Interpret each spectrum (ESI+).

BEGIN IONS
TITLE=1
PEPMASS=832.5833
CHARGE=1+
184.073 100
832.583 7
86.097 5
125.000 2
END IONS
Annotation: Ion C48H83NO8P+, likely [M+H]+ of C48H82NO8P; structure open. Estimated probability 0.99. Retention 9.2 min. Collision energy 25.
Annotated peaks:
832.583 C48H83NO8P+ (precursor)
184.073 C5H15NO4P+
86.097 C5H12N+

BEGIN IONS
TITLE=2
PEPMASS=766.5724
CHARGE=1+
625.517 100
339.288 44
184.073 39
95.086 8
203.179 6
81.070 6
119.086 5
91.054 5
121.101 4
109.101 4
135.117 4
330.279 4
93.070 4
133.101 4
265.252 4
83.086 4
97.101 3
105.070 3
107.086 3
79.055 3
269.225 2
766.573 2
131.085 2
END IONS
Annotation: Composition C44H81NO7P+; not identified further. Estimated probability 0.90. Retention 9.3 min. Collision energy 25.
Annotated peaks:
766.573 C44H81NO7P+ (precursor)
330.279 C22H36NO+
203.179 C15H23+
184.073 C5H15NO4P+
135.117 C10H15+
121.101 C9H13+
119.086 C9H11+
109.101 C8H13+
95.086 C7H11+
91.054 C7H7+
81.070 C6H9+

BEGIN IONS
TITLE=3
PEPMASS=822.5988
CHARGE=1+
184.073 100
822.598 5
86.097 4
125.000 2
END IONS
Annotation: Best ion formula, uncertain: C47H85NO8P+. Retention 9.2 min. Collision energy 25.
Annotated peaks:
822.598 C47H85NO8P+ (precursor)
184.073 C5H15NO4P+
86.097 C5H12N+

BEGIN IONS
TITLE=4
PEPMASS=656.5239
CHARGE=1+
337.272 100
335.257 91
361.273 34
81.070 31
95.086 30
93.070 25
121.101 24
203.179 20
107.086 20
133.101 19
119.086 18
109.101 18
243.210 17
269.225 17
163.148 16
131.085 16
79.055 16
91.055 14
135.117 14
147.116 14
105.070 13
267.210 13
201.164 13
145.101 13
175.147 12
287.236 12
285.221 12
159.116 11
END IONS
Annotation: [M+NH4]+ of DG 38:7, C41H66O5 (rule-based lipid annotation). Retention 9.2 min. Collision energy 25.
Annotated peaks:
361.273 C23H37O3+
335.257 C21H35O3+
285.221 C20H29O+
267.210 C20H27+
203.179 C15H23+
201.164 C15H21+
163.148 C12H19+
147.116 C11H15+
145.101 C11H13+
135.117 C10H15+
133.101 C10H13+
131.085 C10H11+
121.101 C9H13+
119.086 C9H11+
109.101 C8H13+
107.086 C8H11+
105.070 C8H9+
95.086 C7H11+
93.070 C7H9+
91.055 C7H7+
81.070 C6H9+
79.055 C6H7+

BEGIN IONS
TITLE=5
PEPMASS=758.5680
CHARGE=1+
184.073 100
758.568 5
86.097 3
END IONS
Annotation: [M+H]+ of PC 34:2, C42H80NO8P. Estimated probability 0.99. Retention 9.2 min. Collision energy 25.
Annotated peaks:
758.568 C42H81NO8P+ (precursor)
184.073 C5H15NO4P+

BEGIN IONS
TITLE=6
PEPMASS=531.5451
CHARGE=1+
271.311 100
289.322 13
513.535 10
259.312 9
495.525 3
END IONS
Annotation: Unknown. Retention 9.2 min. Collision energy 25.

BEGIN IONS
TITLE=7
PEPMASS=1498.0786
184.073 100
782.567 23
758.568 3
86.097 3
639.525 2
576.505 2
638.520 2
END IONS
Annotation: No annotation. Retention 9.2 min. Collision energy 25.

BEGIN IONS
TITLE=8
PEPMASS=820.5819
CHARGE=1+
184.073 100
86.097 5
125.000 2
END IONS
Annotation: Ion C47H83NO8P+, likely [M+H]+ of C47H82NO8P; structure open. Estimated probability 0.96. Retention 9.3 min. Collision energy 25.
Annotated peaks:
184.073 C5H15NO4P+
86.097 C5H12N+

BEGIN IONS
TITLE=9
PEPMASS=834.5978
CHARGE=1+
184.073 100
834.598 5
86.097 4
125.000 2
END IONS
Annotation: Ion C48H85NO8P+, likely [M+H]+ of C48H84NO8P; structure open. Estimated probability 1.00. Retention 9.2 min. Collision energy 25.
Annotated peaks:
834.598 C48H85NO8P+ (precursor)
184.073 C5H15NO4P+
86.097 C5H12N+

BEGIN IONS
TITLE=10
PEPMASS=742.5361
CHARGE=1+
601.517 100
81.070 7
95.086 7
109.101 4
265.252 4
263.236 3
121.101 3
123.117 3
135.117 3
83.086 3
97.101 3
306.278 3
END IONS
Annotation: Fragments are those of a phosphatidylethanolamine. Mass fits PE 36:3, C41H76NO8P, as [M+H]+. Retention 9.2 min. Collision energy 25.
Annotated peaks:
601.517 C39H69O4+
109.101 C8H13+
95.086 C7H11+
81.070 C6H9+

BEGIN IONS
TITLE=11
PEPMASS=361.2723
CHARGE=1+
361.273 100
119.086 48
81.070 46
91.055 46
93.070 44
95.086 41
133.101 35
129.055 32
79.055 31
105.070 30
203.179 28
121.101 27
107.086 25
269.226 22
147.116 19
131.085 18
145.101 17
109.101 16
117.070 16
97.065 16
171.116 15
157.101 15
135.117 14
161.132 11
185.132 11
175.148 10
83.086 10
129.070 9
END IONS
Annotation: Composition C23H37O3+; not identified further. Estimated probability 1.00. Retention 9.3 min. Collision energy 25.
Annotated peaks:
361.273 C23H37O3+ (precursor)
269.226 C20H29+ loss of C3H8O3
203.179 C15H23+
185.132 C14H17+
175.148 C13H19+
161.132 C12H17+
157.101 C12H13+
147.116 C11H15+
145.101 C11H13+
135.117 C10H15+
133.101 C10H13+
131.085 C10H11+
129.070 C10H9+
129.055 C6H9O3+
121.101 C9H13+
119.086 C9H11+
117.070 C9H9+
109.101 C8H13+
107.086 C8H11+
105.070 C8H9+
97.065 C6H9O+
95.086 C7H11+
93.070 C7H9+
91.055 C7H7+
83.086 C6H11+
81.070 C6H9+
79.055 C6H7+

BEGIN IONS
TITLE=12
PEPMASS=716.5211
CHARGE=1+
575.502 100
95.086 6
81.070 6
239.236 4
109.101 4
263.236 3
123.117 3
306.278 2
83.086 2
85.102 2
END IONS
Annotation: phosphatidylethanolamine; PE 34:2; C39H74NO8P; [M+H]+. Retention 9.3 min. Collision energy 25.
Annotated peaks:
575.502 C37H67O4+
95.086 C7H11+
81.070 C6H9+

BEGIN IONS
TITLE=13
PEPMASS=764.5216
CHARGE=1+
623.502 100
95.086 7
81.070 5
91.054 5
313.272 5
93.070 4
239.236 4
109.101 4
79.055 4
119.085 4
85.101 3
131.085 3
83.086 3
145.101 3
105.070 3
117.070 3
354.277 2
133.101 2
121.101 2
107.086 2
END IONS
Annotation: phosphatidylethanolamine; PE 38:6; C43H74NO8P; [M+H]+. Retention 9.1 min. Collision energy 25.
Annotated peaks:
109.101 C8H13+
95.086 C7H11+
93.070 C7H9+
91.054 C7H7+
81.070 C6H9+

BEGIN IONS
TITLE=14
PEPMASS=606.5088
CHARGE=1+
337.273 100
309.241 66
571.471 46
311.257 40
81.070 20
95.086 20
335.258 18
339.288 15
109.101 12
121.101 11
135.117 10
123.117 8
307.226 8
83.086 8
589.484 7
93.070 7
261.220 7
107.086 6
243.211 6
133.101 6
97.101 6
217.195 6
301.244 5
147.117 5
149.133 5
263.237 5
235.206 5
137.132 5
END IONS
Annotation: Fragments are those of a diacylglycerol. Mass fits DG 34:4, C37H64O5, as [M+NH4]+. Retention 9.3 min. Collision energy 25.
Annotated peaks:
589.484 C37H65O5+ loss of NH3
571.471 C37H63O4+ loss of H2O + NH3
339.288 C21H39O3+
335.258 C21H35O3+
263.237 C18H31O+
243.211 C18H27+
235.206 C16H27O+
217.195 C16H25+
149.133 C11H17+
147.117 C11H15+
137.132 C10H17+
135.117 C10H15+
133.101 C10H13+
123.117 C9H15+
121.101 C9H13+
109.101 C8H13+
107.086 C8H11+
97.101 C7H13+
95.086 C7H11+
93.070 C7H9+
83.086 C6H11+
81.070 C6H9+

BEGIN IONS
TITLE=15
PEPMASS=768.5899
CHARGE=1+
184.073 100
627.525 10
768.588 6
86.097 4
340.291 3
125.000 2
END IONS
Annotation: Level 3: PC O-36:4 | C44H82NO7P | [M+H]+. Only the total of carbons and double bonds is known. Retention 9.3 min. Collision energy 25.
Annotated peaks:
768.588 C44H83NO7P+ (precursor)
184.073 C5H15NO4P+

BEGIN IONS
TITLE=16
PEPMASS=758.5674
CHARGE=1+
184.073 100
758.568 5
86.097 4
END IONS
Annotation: [M+H]+ of PC 34:2, C42H80NO8P. Estimated probability 0.99. Retention 9.3 min. Collision energy 25.
Annotated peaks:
758.568 C42H81NO8P+ (precursor)
184.073 C5H15NO4P+

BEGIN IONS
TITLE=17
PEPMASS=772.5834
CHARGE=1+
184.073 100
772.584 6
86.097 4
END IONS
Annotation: Ion C43H83NO8P+, likely [M+H]+ of C43H82NO8P; structure open. Class: Glycerophospholipids. Estimated probability 0.99. Retention 9.3 min. Collision energy 25.
Annotated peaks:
772.584 C43H83NO8P+ (precursor)
184.073 C5H15NO4P+

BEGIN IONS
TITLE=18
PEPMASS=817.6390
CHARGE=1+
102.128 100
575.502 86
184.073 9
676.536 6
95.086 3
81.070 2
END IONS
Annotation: No annotation. Retention 9.2 min. Collision energy 25.

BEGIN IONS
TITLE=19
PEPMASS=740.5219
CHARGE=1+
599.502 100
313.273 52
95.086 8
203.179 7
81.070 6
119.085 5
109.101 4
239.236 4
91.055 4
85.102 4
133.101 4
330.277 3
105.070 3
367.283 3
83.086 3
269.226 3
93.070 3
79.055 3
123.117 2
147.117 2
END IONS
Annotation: PE 36:4, C41H74NO8P, [M+H]+; phosphatidylethanolamine by its class-specific fragments. Retention 9.3 min. Collision energy 25.
Annotated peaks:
599.502 C39H67O4+
239.236 C16H31O+
203.179 C15H23+
119.085 C9H11+
109.101 C8H13+
95.086 C7H11+
81.070 C6H9+

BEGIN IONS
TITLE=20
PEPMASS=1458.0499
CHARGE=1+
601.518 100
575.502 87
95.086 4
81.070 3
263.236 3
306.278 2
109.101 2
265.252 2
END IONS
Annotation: Unassigned. Retention 9.3 min. Collision energy 25.

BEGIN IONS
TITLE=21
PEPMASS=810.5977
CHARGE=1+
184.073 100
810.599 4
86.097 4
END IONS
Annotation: Ion C46H85NO8P+, likely [M+H]+ of C46H84NO8P; structure open. Estimated probability 0.92. Retention 9.2 min. Collision energy 25.
Annotated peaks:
810.599 C46H85NO8P+ (precursor)
184.073 C5H15NO4P+

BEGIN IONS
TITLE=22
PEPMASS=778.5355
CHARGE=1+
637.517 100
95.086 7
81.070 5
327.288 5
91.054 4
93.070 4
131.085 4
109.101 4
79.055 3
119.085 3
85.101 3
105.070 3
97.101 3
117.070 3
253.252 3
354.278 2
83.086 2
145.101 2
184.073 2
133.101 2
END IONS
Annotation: Lipid: PE 39:6 (C44H76NO8P, [M+H]+). Retention 9.2 min. Collision energy 25.
Annotated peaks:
95.086 C7H11+
91.054 C7H7+
81.070 C6H9+

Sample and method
Species: Mus musculus
Instrument: Thermo Q Exactive Plus Orbitrap
This injection: material: liver; genotype: wild type; method: positive mode, reversed phase C18; treatment: 24 h fasting, no NAC; chromatography: Reversed phase; ACQUITY UPLC CSH C18 (100 x 2.1mm,1.7um)
Project: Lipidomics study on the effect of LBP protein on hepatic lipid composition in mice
